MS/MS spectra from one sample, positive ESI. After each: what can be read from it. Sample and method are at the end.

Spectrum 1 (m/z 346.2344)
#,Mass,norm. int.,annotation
1,70.0655,7,C4H8N+
2,72.0812,3,
3,84.0810,3,
4,86.0966,100,C5H12N+
5,116.0708,4,
6,195.0805,4,
7,199.1808,33,C11H23N2O+
8,215.1396,7,C10H19N2O3+
9,227.1760,13,C12H23N2O2+
10,233.1503,5,C10H21N2O4+
11,237.0917,5,
12,283.0963,9,
13,300.1220,4,
14,329.1023,4,
Likely formula C16H31N3O5 ([M+H]+, ion C16H32N3O5+). RT 7.6 min.

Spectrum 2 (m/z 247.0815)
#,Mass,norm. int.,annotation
1,71.0131,58,C3H3O2+
2,89.0235,14,C3H5O3+
3,99.0078,19,C4H3O3+
4,111.0079,10,C5H3O3+
5,117.0183,84,C4H5O4+
6,117.0547,18,C5H9O3+
7,127.0027,11,C5H3O4+
8,129.0183,94,C5H5O4+
9,145.0133,100,C5H5O5+
10,145.0497,42,C6H9O4+
11,157.0498,34,C7H9O4+ (loss of C3H6O3)
12,173.0448,86,C7H9O5+ (loss of C3H6O2)
13,203.0702,8,
14,229.1634,11,
Likely formula C10H14O7 ([M+H]+, ion C10H15O7+). RT 7.7 min.

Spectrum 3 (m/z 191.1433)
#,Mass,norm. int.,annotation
1,83.0494,18,C5H7O+
2,95.0857,29,C7H11+ (loss of C6H8O)
3,97.0650,36,C6H9O+ (loss of C7H10)
4,107.0857,23,C8H11+ (loss of C5H8O)
5,121.0650,21,C8H9O+ (loss of C5H10)
6,121.1013,21,C9H13+ (loss of C4H6O)
7,131.0857,24,C10H11+ (loss of C3H8O)
8,133.1013,25,C10H13+ (loss of C3H6O)
9,135.0806,27,C9H11O+ (loss of C4H8)
10,149.0964,17,C10H13O+ (loss of C3H6)
11,149.1328,13,C11H17+ (loss of C2H2O)
12,158.1093,12,C12H14+•
13,173.1328,50,C13H17+ (loss of H2O)
14,191.1433,100,C13H19O+ (precursor)
Composition C13H19O+; not identified further. RT 7.8 min.

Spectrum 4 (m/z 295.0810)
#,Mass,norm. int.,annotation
1,103.0391,8,C4H7O3+
2,120.0809,18,
3,135.0442,13,C8H7O2+
4,147.0442,6,C9H7O2+
5,161.0600,7,C10H9O2+
6,163.0392,100,C9H7O3+
7,175.0391,6,C10H7O3+
8,177.0548,5,C10H9O3+
9,189.0548,8,C11H9O3+
10,193.0497,43,C10H9O4+
11,205.0499,4,
12,217.0502,5,C12H9O4+ (loss of C2H6O3)
13,231.0651,5,C13H11O4+ (loss of CH2O2 + H2O)
14,295.0810,15,C14H15O7+ (precursor)
Precursor ion composition C14H15O7+; no structure assigned. RT 7.7 min.

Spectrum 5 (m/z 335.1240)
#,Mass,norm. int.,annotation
1,198.0919,12,C13H12NO+
2,215.1184,20,C13H15N2O+
3,227.0817,8,C13H11N2O2+
4,229.0975,20,C13H13N2O2+
5,243.1131,42,C14H15N2O2+ (loss of C2H4O4)
6,245.0924,20,C13H13N2O3+ (loss of C3H6O3)
7,257.0923,12,C14H13N2O3+ (loss of C2H6O3)
8,259.1082,7,C14H15N2O3+ (loss of C2H4O3)
9,271.1078,100,C15H15N2O3+ (loss of CH2O2 + H2O)
10,287.1027,18,C15H15N2O4+ (loss of CH4O2)
11,289.1184,14,C15H17N2O4+ (loss of CH2O2)
12,299.1026,23,C16H15N2O4+ (loss of 2 H2O)
13,317.1134,19,C16H17N2O5+ (loss of H2O)
14,335.1240,9,C16H19N2O6+ (precursor)
Likely formula C16H18N2O6 ([M+H]+, ion C16H19N2O6+). RT 7.8 min.

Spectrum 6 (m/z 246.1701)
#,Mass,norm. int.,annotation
1,70.0655,4,C4H8N+
2,72.0448,8,C3H6NO+
3,81.0701,7,C6H9+
4,85.0286,15,C4H5O2+
5,86.0966,4,C5H12N+
6,93.0700,5,C7H9+
7,98.0602,7,C5H8NO+
8,100.0758,4,C5H10NO+
9,144.0657,5,C6H10NO3+
10,182.1543,5,C11H20NO+ (loss of CH2O2 + H2O)
11,192.1385,4,C12H18NO+ (loss of 3 H2O)
12,210.1492,56,C12H20NO2+ (loss of 2 H2O)
13,228.1598,72,C12H22NO3+ (loss of H2O)
14,246.1702,100,C12H24NO4+ (precursor)
Composition C12H24NO4+; not identified further. RT 7.7 min.

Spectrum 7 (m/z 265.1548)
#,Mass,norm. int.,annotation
1,72.0811,8,C4H10N+ (piece *CCCCN)
2,89.1074,4,C4H13N2+ (piece *NCCCCN)
3,117.0336,6,C8H5O+
4,120.0809,10,
5,145.0286,41,C9H5O2+
6,149.0601,3,
7,177.0549,100,C10H9O3+ feruloyl acylium
8,248.1283,7,C14H18NO3+ (loss of NH3)
9,265.1548,17,C14H21N2O3+ (precursor)
[M+H]+, C14H20N2O3, COc1cc(C=CC(=O)NCCCCN)ccc1O, Feruloylputrescine [level 2]. RT 7.7 min.

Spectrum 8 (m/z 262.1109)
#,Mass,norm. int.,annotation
1,73.0110,2,
2,76.0396,5,C2H6NO2+
3,83.0858,33,C6H11+
4,86.9901,18,C3H3OS+
5,88.0217,6,C3H6NS+
6,98.0603,3,
7,116.0166,100,C4H6NOS+
8,142.0502,4,C6H8NO3+
9,144.0116,44,C5H6NO2S+
10,158.0603,5,C10H8NO+
11,162.0222,75,C5H8NO3S+
12,170.0814,4,C8H12NO3+ (loss of C3H8OS)
13,244.0974,4,
14,262.1085,5,C11H20NO4S+ (precursor)
Composition C11H20NO4S+; not identified further. Likely class: Carboxylic acids and derivatives. RT 7.6 min.

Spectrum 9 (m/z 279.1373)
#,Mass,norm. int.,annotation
1,76.0219,3,
2,76.0396,3,
3,83.0858,26,C6H11+
4,86.9901,7,C3H3OS+
5,88.0217,3,
6,116.0166,55,C4H6NOS+
7,144.0116,32,C5H6NO2S+
8,159.0841,8,C8H15OS+
9,162.0222,100,C5H8NO3S+
10,262.1109,19,C11H20NO4S+ (loss of NH3)
11,279.1359,2,C11H23N2O4S+ (precursor)
Composition C11H23N2O4S+; not identified further. Likely class: Carboxylic acids and derivatives. RT 7.6 min.

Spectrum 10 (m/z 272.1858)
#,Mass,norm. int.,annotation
1,70.0655,2,C4H8N+
2,81.0702,17,C6H9+
3,84.0810,10,C5H10N+
4,86.0966,1,C5H12N+
5,87.0443,2,C4H7O2+
6,95.0857,3,C7H11+
7,115.0392,9,C5H7O3+
8,121.0650,4,C8H9O+
9,123.1170,30,C9H15+
10,133.0495,2,C5H9O4+
11,140.1435,9,C9H18N+
12,210.1492,2,C12H20NO2+ (loss of C2H6O2)
13,228.1597,4,C12H22NO3+ (loss of C2H4O)
14,272.1858,100,C14H26NO4+ (precursor)
Likely formula C14H25NO4 ([M+H]+, ion C14H26NO4+). RT 7.8 min.
Candidates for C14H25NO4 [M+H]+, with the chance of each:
- 0.44 CC1(C)CC(OC(=O)CCCC(=O)O)CC(C)(C)N1
- 0.19 COC(=O)CCC(=O)OC1CC(C)(C)NC(C)(C)C1
- 0.05 CC(CC(=O)OC1CC(C)(C)NC(C)(C)C1)C(=O)O
- 0.32 other

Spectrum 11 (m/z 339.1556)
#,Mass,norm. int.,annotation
1,122.0602,15,C7H8NO+
2,124.0759,11,C7H10NO+
3,134.0602,17,C8H8NO+
4,136.0759,55,C8H10NO+
5,145.0286,7,C9H5O2+
6,152.0708,85,C8H10NO2+
7,163.0392,9,C9H7O3+
8,164.0709,100,C9H10NO2+
9,170.0814,11,C8H12NO3+
10,177.0548,15,C10H9O3+
11,182.0815,25,C9H12NO3+
12,203.0341,14,
13,303.1337,50,C16H19N2O4+ (loss of 2 H2O)
14,321.1445,11,C16H21N2O5+ (loss of H2O)
Composition C16H23N2O6+; not identified further. RT 7.7 min.

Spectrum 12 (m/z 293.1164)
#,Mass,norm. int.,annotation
1,73.0651,5,C4H9O+
2,84.0446,9,C4H6NO+
3,86.9900,4,C3H3OS+
4,97.0649,100,C6H9O+
5,116.0166,37,C4H6NOS+
6,130.0501,5,C5H8NO3+
7,144.0115,18,C5H6NO2S+
8,162.0221,43,C5H8NO3S+
9,172.0792,12,C8H14NOS+
10,190.0897,10,C8H16NO2S+
11,200.0742,6,C9H14NO2S+ (loss of C2H7NO3)
12,202.1076,5,C9H16NO4+ (loss of C2H5NOS)
13,258.0793,15,C11H16NO4S+ (loss of H2O + NH3)
14,276.0892,9,C11H18NO5S+ (loss of NH3)
Likely formula C11H20N2O5S ([M+H]+, ion C11H21N2O5S+). Likely class: Carboxylic acids and derivatives. RT 7.7 min.
Candidates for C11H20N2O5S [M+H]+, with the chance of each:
- 0.13 CCCC(O)CC(=O)NC(CS)C(=O)NCC(=O)O (in silico)
- 0.87 other

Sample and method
Species named by the depositors: Solanum lycopersicum
Mass spectrometer: Q Exactive
Method: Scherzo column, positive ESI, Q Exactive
Extract: methanol-water (1:1)
Material: soil
Dataset: Tomato Endophyte Positive Mode
